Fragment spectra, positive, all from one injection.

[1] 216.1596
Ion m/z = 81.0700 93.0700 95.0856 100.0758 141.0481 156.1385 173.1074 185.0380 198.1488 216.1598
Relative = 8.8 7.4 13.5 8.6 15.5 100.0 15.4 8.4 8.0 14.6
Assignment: Composition C11H22NO3+; not identified further. (p = 0.95). RT = 105 s.
Fragment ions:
  216.1598: C11H22NO3+ (precursor)
  198.1488: C11H20NO2+ loss of H2O
  156.1385: C9H18NO+ loss of C2H4O2
  100.0758: C5H10NO+ loss of C6H12O2
  95.0856: C7H11+ loss of C4H11NO3
  93.0700: C7H9+ loss of C4H13NO3
  81.0700: C6H9+ loss of C5H13NO3

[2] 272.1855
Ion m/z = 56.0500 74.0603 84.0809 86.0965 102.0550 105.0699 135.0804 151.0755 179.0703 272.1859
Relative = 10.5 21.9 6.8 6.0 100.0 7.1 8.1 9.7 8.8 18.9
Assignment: Composition C14H26NO4+; not identified further. Likely class: Carboxylic acids and derivatives. (p = 0.98). RT = 105 s.
Fragment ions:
  272.1859: C14H26NO4+ (precursor)
  135.0804: C9H11O+ loss of C5H15NO3
  105.0699: C8H9+ loss of C6H17NO4
  102.0550: C4H8NO2+ loss of C10H18O2
  86.0965: C5H12N+ loss of C9H14O4
  84.0809: C5H10N+ loss of C9H16O4
  74.0603: C3H8NO+ loss of C11H18O3
  56.0500: C3H6N+

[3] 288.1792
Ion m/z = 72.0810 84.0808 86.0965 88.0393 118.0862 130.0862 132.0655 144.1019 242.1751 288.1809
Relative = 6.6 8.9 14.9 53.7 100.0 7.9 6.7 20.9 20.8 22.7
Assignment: Likely formula C14H25NO5 ([M+H]+, ion C14H26NO5+). (p = 0.78). RT = 108 s.
Ranked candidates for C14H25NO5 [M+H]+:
  2-[(8-methoxy-8-oxooctanoyl)amino]-3-methylbutanoic acid, COC(=O)CCCCCCC(=O)NC(C(=O)O)C(C)C: 0.08
  CC(C)C(NC(=O)CCCCCCCC(=O)O)C(=O)O (in silico): 0.04
  none of these: 0.88
Fragment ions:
  288.1809: C14H26NO5+ (precursor)
  242.1751: C13H24NO3+ loss of CH2O2
  144.1019: C7H14NO2+ loss of C7H12O3
  132.0655: C5H10NO3+ loss of C9H16O2
  130.0862: C6H12NO2+ loss of C8H14O3
  118.0862: C5H12NO2+ loss of C9H14O3
  88.0393: C3H6NO2+
  86.0965: C5H12N+
  84.0808: C5H10N+
  72.0810: C4H10N+

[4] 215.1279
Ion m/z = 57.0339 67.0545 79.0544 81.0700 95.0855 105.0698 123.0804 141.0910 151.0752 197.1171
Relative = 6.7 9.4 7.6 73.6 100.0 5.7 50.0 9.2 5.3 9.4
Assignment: Composition C11H19O4+; not identified further. (p = 1.00). RT = 108 s.
Fragment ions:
  197.1171: C11H17O3+ loss of H2O
  151.0752: C9H11O2+ loss of C2H8O2
  141.0910: C8H13O2+ loss of C3H6O2
  123.0804: C8H11O+ loss of C3H8O3
  105.0698: C8H9+ loss of C3H10O4
  95.0855: C7H11+ loss of C4H8O4
  81.0700: C6H9+ loss of C5H10O4
  79.0544: C6H7+ loss of C5H12O4
  67.0545: C5H7+ loss of C6H12O4
  57.0339: C3H5O+ loss of C8H14O3

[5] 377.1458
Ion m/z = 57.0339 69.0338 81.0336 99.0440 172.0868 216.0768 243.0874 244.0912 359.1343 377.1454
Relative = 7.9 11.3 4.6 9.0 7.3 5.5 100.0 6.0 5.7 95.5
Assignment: C17H20N4O6, seen as [M+H]+. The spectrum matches Riboflavin, Cc1cc2nc3c(O)nc(=O)nc-3n(CC(O)C(O)C(O)CO)c2cc1C (MSI level 2). RT = 108 s.
Fragment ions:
  377.1454: C17H21N4O6+ (precursor)
  359.1343: C17H19N4O5+ loss of H2O
  216.0768: C11H10N3O2+ loss of C6H11NO4
  172.0868: C10H10N3+
  99.0440: C5H7O2+
  81.0336: C5H5O+
  69.0338: C4H5O+
  57.0339: C3H5O+

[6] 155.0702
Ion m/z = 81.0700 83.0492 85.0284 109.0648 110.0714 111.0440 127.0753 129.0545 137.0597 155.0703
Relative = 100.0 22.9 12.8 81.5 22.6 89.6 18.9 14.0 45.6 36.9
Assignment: Composition C8H11O3+; not identified further. (p = 1.00). RT = 110 s.
Fragment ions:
  155.0703: C8H11O3+ (precursor)
  137.0597: C8H9O2+ loss of H2O
  129.0545: C6H9O3+ loss of C2H2
  127.0753: C7H11O2+ loss of CO
  111.0440: C6H7O2+ loss of C2H4O
  109.0648: C7H9O+ loss of CH2O2
  85.0284: C4H5O2+ loss of C4H6O
  83.0492: C5H7O+ loss of C3H4O2
  81.0700: C6H9+ loss of C2H2O3

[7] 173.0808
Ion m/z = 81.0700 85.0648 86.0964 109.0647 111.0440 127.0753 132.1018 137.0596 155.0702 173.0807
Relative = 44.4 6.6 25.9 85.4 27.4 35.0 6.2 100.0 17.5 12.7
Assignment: Ion C8H13O4+; neutral C8H12O4, RDBE 3; structure open. RT = 111 s.
Fragment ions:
  173.0807: C8H13O4+ (precursor)
  155.0702: C8H11O3+ loss of H2O
  137.0596: C8H9O2+ loss of 2 H2O
  127.0753: C7H11O2+ loss of CH2O2
  111.0440: C6H7O2+ loss of C2H6O2
  109.0647: C7H9O+ loss of CH2O2 + H2O
  85.0648: C5H9O+ loss of C3H4O3
  81.0700: C6H9+ loss of C2H4O4

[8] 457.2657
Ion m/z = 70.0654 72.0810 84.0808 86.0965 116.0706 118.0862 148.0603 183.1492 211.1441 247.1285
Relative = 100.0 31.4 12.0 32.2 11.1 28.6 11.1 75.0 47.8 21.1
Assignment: Likely formula C21H36N4O7 ([M+H]+, ion C21H37N4O7+). (p = 0.96). RT = 113 s.
Ranked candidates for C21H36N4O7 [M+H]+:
  CC(C)CC(NC(=O)C1CCCN1)C(=O)NC(CCC(=O)O)C(=O)NC(C(=O)O)C(C)C (in silico): 0.09
  CCC(C)C(NC(=O)C1CCCN1)C(=O)NC(CCC(=O)O)C(=O)NC(C(=O)O)C(C)C (in silico): 0.05
  none of these: 0.86
Fragment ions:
  247.1285: C10H19N2O5+
  211.1441: C11H19N2O2+
  183.1492: C10H19N2O+
  148.0603: C5H10NO4+
  118.0862: C5H12NO2+
  116.0706: C5H10NO2+
  86.0965: C5H12N+
  84.0808: C5H10N+
  72.0810: C4H10N+
  70.0654: C4H8N+

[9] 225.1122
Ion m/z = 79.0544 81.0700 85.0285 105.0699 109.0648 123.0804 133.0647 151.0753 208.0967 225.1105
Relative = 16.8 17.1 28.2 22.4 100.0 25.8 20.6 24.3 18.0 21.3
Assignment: Composition C12H17O4+; not identified further. (p = 0.99). RT = 114 s.
Fragment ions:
  225.1105: C12H17O4+ (precursor)
  151.0753: C9H11O2+ loss of C3H6O2
  133.0647: C9H9O+ loss of C3H8O3
  123.0804: C8H11O+ loss of C4H6O3
  109.0648: C7H9O+ loss of C5H8O3
  105.0699: C8H9+ loss of C4H8O4
  85.0285: C4H5O2+ loss of C8H12O2
  81.0700: C6H9+ loss of C6H8O4
  79.0544: C6H7+ loss of C6H10O4

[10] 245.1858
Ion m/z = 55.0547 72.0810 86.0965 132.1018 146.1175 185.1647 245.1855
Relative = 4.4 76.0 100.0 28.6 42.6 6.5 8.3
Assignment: Likely formula C12H24N2O3 ([M+H]+, ion C12H25N2O3+). (p = 0.99). RT = 117 s.
Fragment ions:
  245.1855: C12H25N2O3+ (precursor)
  185.1647: C10H21N2O+ loss of C2H4O2
  146.1175: C7H16NO2+ loss of C5H9NO
  132.1018: C6H14NO2+ loss of C6H11NO
  86.0965: C5H12N+ loss of C7H13NO3
  72.0810: C4H10N+ loss of C8H15NO3
  55.0547: C4H7+ loss of C8H18N2O3

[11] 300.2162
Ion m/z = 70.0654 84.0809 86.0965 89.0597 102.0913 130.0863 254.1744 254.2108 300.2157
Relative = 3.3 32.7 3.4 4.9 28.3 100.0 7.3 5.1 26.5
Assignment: Composition C16H30NO4+; not identified further. (p = 0.98). RT = 121 s.
Fragment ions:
  300.2157: C16H30NO4+ (precursor)
  254.2108: C15H28NO2+ loss of CH2O2
  254.1744: C14H24NO3+ loss of C2H6O
  130.0863: C6H12NO2+ loss of C10H18O2
  102.0913: C5H12NO+ loss of C11H18O3
  84.0809: C5H10N+

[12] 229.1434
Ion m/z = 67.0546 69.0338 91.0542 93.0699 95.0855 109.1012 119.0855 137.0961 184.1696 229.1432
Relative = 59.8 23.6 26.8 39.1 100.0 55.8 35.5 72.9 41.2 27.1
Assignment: Likely formula C12H20O4 ([M+H]+, ion C12H21O4+). (p = 0.94). RT = 122 s.
Fragment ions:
  229.1432: C12H21O4+ (precursor)
  137.0961: C9H13O+ loss of C3H8O3
  119.0855: C9H11+ loss of C3H10O4
  109.1012: C8H13+ loss of C4H8O4
  95.0855: C7H11+ loss of C5H10O4
  93.0699: C7H9+ loss of C5H12O4
  91.0542: C7H7+ loss of C5H14O4
  69.0338: C4H5O+ loss of C8H16O3
  67.0546: C5H7+ loss of C7H14O4

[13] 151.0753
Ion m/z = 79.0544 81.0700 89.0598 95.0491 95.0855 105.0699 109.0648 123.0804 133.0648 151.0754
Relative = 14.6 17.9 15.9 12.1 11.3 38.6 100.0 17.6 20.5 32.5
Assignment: Composition C9H11O2+; not identified further. (p = 1.00). RT = 123 s.
Fragment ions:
  151.0754: C9H11O2+ (precursor)
  133.0648: C9H9O+ loss of H2O
  123.0804: C8H11O+ loss of CO
  109.0648: C7H9O+ loss of C2H2O
  105.0699: C8H9+ loss of CH2O2
  95.0855: C7H11+ loss of C2O2
  95.0491: C6H7O+ loss of C3H4O
  81.0700: C6H9+ loss of C3H2O2
  79.0544: C6H7+ loss of C3H4O2

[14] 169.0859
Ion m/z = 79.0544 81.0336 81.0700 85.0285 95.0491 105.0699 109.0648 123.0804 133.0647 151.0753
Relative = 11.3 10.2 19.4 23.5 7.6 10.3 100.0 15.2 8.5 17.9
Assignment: Likely formula C9H12O3 ([M+H]+, ion C9H13O3+). (p = 0.82). RT = 123 s.
Fragment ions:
  151.0753: C9H11O2+ loss of H2O
  133.0647: C9H9O+ loss of 2 H2O
  123.0804: C8H11O+ loss of CH2O2
  109.0648: C7H9O+ loss of C2H4O2
  105.0699: C8H9+ loss of CH2O2 + H2O
  95.0491: C6H7O+ loss of C3H6O2
  85.0285: C4H5O2+ loss of C5H8O
  81.0700: C6H9+ loss of C3H4O3
  81.0336: C5H5O+ loss of C4H8O2
  79.0544: C6H7+ loss of C3H6O3

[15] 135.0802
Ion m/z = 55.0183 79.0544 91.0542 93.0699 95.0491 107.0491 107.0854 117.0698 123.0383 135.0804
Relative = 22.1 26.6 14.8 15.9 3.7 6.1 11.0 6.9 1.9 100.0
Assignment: Composition C9H11O+; not identified further. (p = 0.99). RT = 125 s.
Fragment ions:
  135.0804: C9H11O+ (precursor)
  117.0698: C9H9+ loss of H2O
  107.0854: C8H11+ loss of CO
  107.0491: C7H7O+ loss of C2H4
  95.0491: C6H7O+ loss of C3H4
  93.0699: C7H9+ loss of C2H2O
  91.0542: C7H7+ loss of C2H4O
  79.0544: C6H7+ loss of C3H4O
  55.0183: C3H3O+ loss of C6H8

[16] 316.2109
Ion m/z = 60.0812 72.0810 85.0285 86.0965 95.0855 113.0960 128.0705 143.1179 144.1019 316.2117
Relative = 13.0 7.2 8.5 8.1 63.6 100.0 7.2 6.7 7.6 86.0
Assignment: Likely formula C16H29NO5 ([M+H]+, ion C16H30NO5+). (p = 0.86). RT = 126 s.
Fragment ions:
  316.2117: C16H30NO5+ (precursor)
  144.1019: C7H14NO2+ loss of C9H16O3
  128.0705: C6H10NO2+ loss of C10H20O3
  113.0960: C7H13O+
  95.0855: C7H11+
  86.0965: C5H12N+
  85.0285: C4H5O2+
  72.0810: C4H10N+
  60.0812: C3H10N+

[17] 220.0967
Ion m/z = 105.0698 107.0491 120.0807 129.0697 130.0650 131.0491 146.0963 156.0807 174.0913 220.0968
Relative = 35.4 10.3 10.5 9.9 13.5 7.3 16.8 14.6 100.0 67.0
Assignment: Composition C12H14NO3+; not identified further. (p = 0.99). RT = 126 s.
Fragment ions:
  220.0968: C12H14NO3+ (precursor)
  174.0913: C11H12NO+ loss of CH2O2
  156.0807: C11H10N+ loss of CH2O2 + H2O
  146.0963: C10H12N+ loss of C2H2O3
  131.0491: C9H7O+ loss of C3H7NO2
  130.0650: C9H8N+ loss of C3H6O3
  129.0697: C10H9+ loss of C2H5NO3
  120.0807: C8H10N+ loss of C4H4O3
  107.0491: C7H7O+ loss of C5H7NO2
  105.0698: C8H9+ loss of C4H5NO3

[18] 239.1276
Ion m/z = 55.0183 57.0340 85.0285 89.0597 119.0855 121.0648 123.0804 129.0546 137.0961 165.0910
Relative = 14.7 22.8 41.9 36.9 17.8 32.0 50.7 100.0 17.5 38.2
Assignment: Composition C13H19O4+; not identified further. (p = 0.99). RT = 129 s.
Fragment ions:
  165.0910: C10H13O2+ loss of C3H6O2
  137.0961: C9H13O+ loss of C4H6O3
  129.0546: C6H9O3+ loss of C7H10O
  123.0804: C8H11O+ loss of C5H8O3
  121.0648: C8H9O+ loss of C5H10O3
  119.0855: C9H11+ loss of C4H8O4
  89.0597: C4H9O2+ loss of C9H10O2
  85.0285: C4H5O2+ loss of C9H14O2
  57.0340: C3H5O+ loss of C10H14O3
  55.0183: C3H3O+ loss of C10H16O3

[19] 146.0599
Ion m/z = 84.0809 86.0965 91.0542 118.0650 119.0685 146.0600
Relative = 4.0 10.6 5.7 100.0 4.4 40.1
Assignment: Composition C9H8NO+; not identified further. (p = 1.00). RT = 135 s.
Fragment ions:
  146.0600: C9H8NO+ (precursor)
  118.0650: C8H8N+ loss of CO
  91.0542: C7H7+ loss of C2HNO

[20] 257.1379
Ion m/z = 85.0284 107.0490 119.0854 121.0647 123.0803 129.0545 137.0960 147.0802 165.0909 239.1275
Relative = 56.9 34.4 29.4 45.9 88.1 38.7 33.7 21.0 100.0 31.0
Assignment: Likely formula C13H20O5 ([M+H]+, ion C13H21O5+). (p = 0.82). RT = 135 s.
Fragment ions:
  239.1275: C13H19O4+ loss of H2O
  165.0909: C10H13O2+ loss of C3H8O3
  147.0802: C10H11O+ loss of C3H10O4
  137.0960: C9H13O+ loss of C4H8O4
  129.0545: C6H9O3+ loss of C7H12O2
  123.0803: C8H11O+ loss of C5H10O4
  121.0647: C8H9O+ loss of C5H12O4
  119.0854: C9H11+ loss of C4H10O5
  107.0490: C7H7O+ loss of C6H14O4
  85.0284: C4H5O2+ loss of C9H16O3

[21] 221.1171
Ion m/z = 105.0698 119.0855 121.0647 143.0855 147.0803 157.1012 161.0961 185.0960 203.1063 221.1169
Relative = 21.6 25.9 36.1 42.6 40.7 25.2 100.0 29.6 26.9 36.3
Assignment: Composition C13H17O3+; not identified further. (p = 1.00). RT = 136 s.
Fragment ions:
  221.1169: C13H17O3+ (precursor)
  203.1063: C13H15O2+ loss of H2O
  185.0960: C13H13O+ loss of 2 H2O
  161.0961: C11H13O+ loss of C2H4O2
  157.1012: C12H13+ loss of CH2O2 + H2O
  147.0803: C10H11O+ loss of C3H6O2
  143.0855: C11H11+ loss of C2H6O3
  121.0647: C8H9O+ loss of C5H8O2
  119.0855: C9H11+ loss of C4H6O3
  105.0698: C8H9+ loss of C5H8O3

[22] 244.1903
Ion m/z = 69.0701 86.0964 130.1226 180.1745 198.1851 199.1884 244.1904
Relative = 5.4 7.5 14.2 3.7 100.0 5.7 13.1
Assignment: Likely formula C13H25NO3 ([M+H]+, ion C13H26NO3+). (p = 0.98). RT = 137 s.
Fragment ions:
  244.1904: C13H26NO3+ (precursor)
  198.1851: C12H24NO+ loss of CH2O2
  130.1226: C7H16NO+ loss of C6H10O2
  86.0964: C5H12N+ loss of C8H14O3
  69.0701: C5H9+ loss of C8H17NO3

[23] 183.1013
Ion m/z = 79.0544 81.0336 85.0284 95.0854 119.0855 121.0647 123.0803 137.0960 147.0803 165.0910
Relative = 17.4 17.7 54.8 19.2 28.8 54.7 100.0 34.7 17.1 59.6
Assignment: Likely formula C10H14O3 ([M+H]+, ion C10H15O3+). (p = 0.77). RT = 141 s.
Fragment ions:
  165.0910: C10H13O2+ loss of H2O
  147.0803: C10H11O+ loss of 2 H2O
  137.0960: C9H13O+ loss of CH2O2
  123.0803: C8H11O+ loss of C2H4O2
  121.0647: C8H9O+ loss of C2H6O2
  119.0855: C9H11+ loss of CH2O2 + H2O
  95.0854: C7H11+ loss of C3H4O3
  85.0284: C4H5O2+ loss of C6H10O
  81.0336: C5H5O+ loss of C5H10O2
  79.0544: C6H7+ loss of C4H8O3

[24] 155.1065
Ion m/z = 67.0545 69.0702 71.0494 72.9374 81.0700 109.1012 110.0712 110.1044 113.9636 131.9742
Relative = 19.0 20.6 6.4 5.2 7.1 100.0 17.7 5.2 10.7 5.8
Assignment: Likely formula C9H14O2 ([M+H]+, ion C9H15O2+). (p = 0.88). RT = 143 s.
Fragment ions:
  109.1012: C8H13+ loss of CH2O2
  81.0700: C6H9+ loss of C3H6O2
  71.0494: C4H7O+ loss of C5H8O
  69.0702: C5H9+ loss of C4H6O2
  67.0545: C5H7+ loss of C4H8O2

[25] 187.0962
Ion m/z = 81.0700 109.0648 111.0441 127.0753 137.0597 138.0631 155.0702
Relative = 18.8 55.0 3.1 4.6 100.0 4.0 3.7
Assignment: Composition C9H15O4+; not identified further. (p = 1.00). RT = 146 s.
Fragment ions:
  137.0597: C8H9O2+ loss of CH6O2
  127.0753: C7H11O2+ loss of C2H4O2
  109.0648: C7H9O+ loss of C2H6O3
  81.0700: C6H9+ loss of C3H6O4

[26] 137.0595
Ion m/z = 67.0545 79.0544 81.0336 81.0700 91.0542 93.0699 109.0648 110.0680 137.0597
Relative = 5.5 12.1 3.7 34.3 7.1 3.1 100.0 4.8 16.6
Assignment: Composition C8H9O2+; not identified further. (p = 1.00) May be an in-source fragment of scan 25. RT = 146 s.
Fragment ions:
  137.0597: C8H9O2+ (precursor)
  109.0648: C7H9O+ loss of CO
  91.0542: C7H7+ loss of CH2O2
  81.0700: C6H9+ loss of C2O2
  79.0544: C6H7+ loss of C2H2O2
  67.0545: C5H7+ loss of C3H2O2

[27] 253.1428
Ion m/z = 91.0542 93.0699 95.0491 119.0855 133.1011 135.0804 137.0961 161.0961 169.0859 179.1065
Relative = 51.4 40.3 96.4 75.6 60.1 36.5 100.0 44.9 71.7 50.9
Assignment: Composition C14H21O4+; not identified further. Another ion of the same compound would help confirm this. (p = 0.98). RT = 146 s.
Fragment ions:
  179.1065: C11H15O2+ loss of C3H6O2
  169.0859: C9H13O3+ loss of C5H8O
  161.0961: C11H13O+ loss of C3H8O3
  137.0961: C9H13O+ loss of C5H8O3
  135.0804: C9H11O+ loss of C5H10O3
  133.1011: C10H13+ loss of C4H8O4
  119.0855: C9H11+ loss of C5H10O4
  95.0491: C6H7O+ loss of C8H14O3
  93.0699: C7H9+ loss of C7H12O4
  91.0542: C7H7+ loss of C7H14O4

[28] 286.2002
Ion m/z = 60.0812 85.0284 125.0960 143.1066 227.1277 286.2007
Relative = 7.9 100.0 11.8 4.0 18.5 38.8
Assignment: Composition C15H28NO4+; not identified further. (p = 1.00). RT = 147 s.
Fragment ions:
  286.2007: C15H28NO4+ (precursor)
  227.1277: C12H19O4+ loss of C3H9N
  143.1066: C8H15O2+ loss of C7H13NO2
  125.0960: C8H13O+ loss of C7H15NO3
  85.0284: C4H5O2+
  60.0812: C3H10N+

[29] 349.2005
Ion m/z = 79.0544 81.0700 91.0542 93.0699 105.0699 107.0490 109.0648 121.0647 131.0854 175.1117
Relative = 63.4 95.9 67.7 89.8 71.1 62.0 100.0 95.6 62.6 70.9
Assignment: Composition C20H29O5+; not identified further. (p = 1.00). RT = 148 s.
Fragment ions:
  175.1117: C12H15O+ loss of C8H14O4
  131.0854: C10H11+
  121.0647: C8H9O+
  109.0648: C7H9O+
  107.0490: C7H7O+
  105.0699: C8H9+
  93.0699: C7H9+
  91.0542: C7H7+
  81.0700: C6H9+
  79.0544: C6H7+

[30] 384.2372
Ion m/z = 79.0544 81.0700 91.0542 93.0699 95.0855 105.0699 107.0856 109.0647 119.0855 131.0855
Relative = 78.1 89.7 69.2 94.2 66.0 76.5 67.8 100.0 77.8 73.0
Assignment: Likely formula C20H30O6 ([M+NH4]+, ion C20H34NO6+). (p = 0.99). RT = 148 s.
Fragment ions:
  131.0855: C10H11+
  119.0855: C9H11+
  109.0647: C7H9O+
  107.0856: C8H11+
  105.0699: C8H9+
  95.0855: C7H11+
  93.0699: C7H9+
  91.0542: C7H7+
  81.0700: C6H9+
  79.0544: C6H7+

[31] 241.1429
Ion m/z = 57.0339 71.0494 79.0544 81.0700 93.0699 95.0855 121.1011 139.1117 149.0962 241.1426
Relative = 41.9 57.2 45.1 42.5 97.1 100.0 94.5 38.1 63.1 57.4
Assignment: Likely formula C13H20O4 ([M+H]+, ion C13H21O4+). (p = 0.71). RT = 151 s.
Fragment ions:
  241.1426: C13H21O4+ (precursor)
  149.0962: C10H13O+ loss of C3H8O3
  139.1117: C9H15O+ loss of C4H6O3
  121.1011: C9H13+ loss of C4H8O4
  95.0855: C7H11+ loss of C6H10O4
  93.0699: C7H9+ loss of C6H12O4
  81.0700: C6H9+ loss of C7H12O4
  79.0544: C6H7+ loss of C7H14O4
  71.0494: C4H7O+ loss of C9H14O3
  57.0339: C3H5O+ loss of C10H16O3

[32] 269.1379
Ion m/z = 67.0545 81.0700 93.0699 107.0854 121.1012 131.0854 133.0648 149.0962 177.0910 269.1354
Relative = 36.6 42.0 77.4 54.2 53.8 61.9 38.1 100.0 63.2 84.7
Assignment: No confident match or formula. RT = 152 s

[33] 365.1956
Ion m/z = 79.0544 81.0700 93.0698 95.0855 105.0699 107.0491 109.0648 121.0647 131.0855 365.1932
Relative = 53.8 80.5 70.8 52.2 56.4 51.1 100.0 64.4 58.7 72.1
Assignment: No annotation. RT = 155 s

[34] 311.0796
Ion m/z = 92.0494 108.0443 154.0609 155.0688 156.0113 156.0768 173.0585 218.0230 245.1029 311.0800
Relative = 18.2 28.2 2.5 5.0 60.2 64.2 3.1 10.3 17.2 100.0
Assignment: Putatively Sulfadimethoxine (C12H14N4O4S, [M+H]+): COc1cc(NS(=O)(=O)c2ccc(N)cc2)nc(OC)n1 Ambiguous: Sulfadoxine (COc1ncnc(NS(=O)(=O)c2ccc(N)cc2)c1OC) fits too. RT = 157 s.
Fragment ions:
  311.0800: C12H15N4O4S+ (precursor)
  245.1029: C12H13N4O2+ loss of H2O2S
  218.0230: C6H8N3O4S+ loss of C6H7N
  156.0768: C6H10N3O2+ loss of C6H5NO2S
  156.0113: C6H6NO2S+ loss of C6H9N3O2
  154.0609: C6H8N3O2+ loss of C6H7NO2S
  108.0443: C6H6NO+
  92.0494: C6H6N+

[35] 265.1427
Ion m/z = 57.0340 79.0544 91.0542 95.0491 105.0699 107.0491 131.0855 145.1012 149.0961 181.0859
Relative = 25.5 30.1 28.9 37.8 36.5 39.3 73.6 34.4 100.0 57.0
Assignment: Composition C15H21O4+; not identified further. (p = 0.99). RT = 158 s.
Fragment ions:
  181.0859: C10H13O3+ loss of C5H8O
  149.0961: C10H13O+ loss of C5H8O3
  145.1012: C11H13+ loss of C4H8O4
  131.0855: C10H11+ loss of C5H10O4
  107.0491: C7H7O+ loss of C8H14O3
  105.0699: C8H9+ loss of C7H12O4
  95.0491: C6H7O+ loss of C9H14O3
  91.0542: C7H7+ loss of C8H14O4
  79.0544: C6H7+ loss of C9H14O4
  57.0340: C3H5O+

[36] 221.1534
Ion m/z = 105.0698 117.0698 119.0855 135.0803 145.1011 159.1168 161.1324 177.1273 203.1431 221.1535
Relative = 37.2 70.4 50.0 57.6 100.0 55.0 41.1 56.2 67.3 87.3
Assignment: Composition C14H21O2+; not identified further. (p = 1.00). RT = 158 s.
Fragment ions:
  221.1535: C14H21O2+ (precursor)
  203.1431: C14H19O+ loss of H2O
  177.1273: C12H17O+ loss of C2H4O
  161.1324: C12H17+ loss of C2H4O2
  159.1168: C12H15+ loss of C2H6O2
  145.1011: C11H13+ loss of C3H8O2
  135.0803: C9H11O+ loss of C5H10O
  119.0855: C9H11+ loss of C5H10O2
  117.0698: C9H9+ loss of C5H12O2
  105.0698: C8H9+ loss of C6H12O2

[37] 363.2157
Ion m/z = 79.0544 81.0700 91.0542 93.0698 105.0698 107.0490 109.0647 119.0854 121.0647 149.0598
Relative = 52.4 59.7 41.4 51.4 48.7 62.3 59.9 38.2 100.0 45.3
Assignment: Composition C21H31O5+; not identified further. (p = 1.00). RT = 161 s.
Fragment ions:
  149.0598: C9H9O2+
  121.0647: C8H9O+
  119.0854: C9H11+
  109.0647: C7H9O+
  107.0490: C7H7O+
  105.0698: C8H9+
  93.0698: C7H9+
  91.0542: C7H7+
  81.0700: C6H9+
  79.0544: C6H7+

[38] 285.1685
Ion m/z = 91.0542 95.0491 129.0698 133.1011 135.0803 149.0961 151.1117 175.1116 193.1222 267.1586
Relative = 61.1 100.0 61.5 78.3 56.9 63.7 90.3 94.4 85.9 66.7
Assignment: Composition C15H25O5+; not identified further. (p = 0.94). RT = 165 s.
Fragment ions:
  267.1586: C15H23O4+ loss of H2O
  193.1222: C12H17O2+ loss of C3H8O3
  175.1116: C12H15O+ loss of C3H10O4
  151.1117: C10H15O+ loss of C5H10O4
  149.0961: C10H13O+ loss of C5H12O4
  135.0803: C9H11O+ loss of C6H14O4
  133.1011: C10H13+ loss of C5H12O5
  129.0698: C10H9+ loss of C5H16O5
  95.0491: C6H7O+ loss of C9H18O4
  91.0542: C7H7+ loss of C8H18O5

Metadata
Source given for the study: environmental samples
MS platform: Q Exactive
Preparation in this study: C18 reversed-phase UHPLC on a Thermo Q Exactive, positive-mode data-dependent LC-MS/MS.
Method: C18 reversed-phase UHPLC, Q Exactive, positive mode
Title: EMP 500 Metabolomics
Accession: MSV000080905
